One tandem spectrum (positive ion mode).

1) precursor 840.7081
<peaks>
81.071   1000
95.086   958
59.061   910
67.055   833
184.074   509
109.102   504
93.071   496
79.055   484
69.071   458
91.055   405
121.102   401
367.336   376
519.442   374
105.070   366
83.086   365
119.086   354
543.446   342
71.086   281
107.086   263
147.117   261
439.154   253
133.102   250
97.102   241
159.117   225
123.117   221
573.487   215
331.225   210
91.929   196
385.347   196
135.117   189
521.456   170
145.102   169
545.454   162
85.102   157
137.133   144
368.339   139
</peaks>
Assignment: triacylglycerol; TG 50:6; C53H90O6; [M+NH4]+. Retention time: 15.4 min.
Fragment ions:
  67.055 C5H7+
  69.071 C5H9+
  71.086 C5H11+
  79.055 C6H7+
  81.071 C6H9+
  83.086 C6H11+
  85.102 C6H13+
  91.055 C7H7+
  93.071 C7H9+
  95.086 C7H11+
  97.102 C7H13+
  105.070 C8H9+
  107.086 C8H11+
  109.102 C8H13+
  119.086 C9H11+
  121.102 C9H13+
  123.117 C9H15+
  133.102 C10H13+
  135.117 C10H15+
  137.133 C10H17+
  145.102 C11H13+
  147.117 C11H15+
  159.117 C12H15+
  367.336 C27H43+
  385.347 C27H45O+
  519.442 C33H59O4+
  521.456 C33H61O4+
  543.446 C35H59O4+
  573.487 C37H65O4+

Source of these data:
Source: Homo sapiens
Instrument: Q-Exactive
Preparation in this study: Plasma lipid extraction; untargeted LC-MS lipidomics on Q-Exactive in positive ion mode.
Method: positive mode LC-MS, Q-Exactive
Clinical group: early-stage lung cancer
Material: plasma
Study: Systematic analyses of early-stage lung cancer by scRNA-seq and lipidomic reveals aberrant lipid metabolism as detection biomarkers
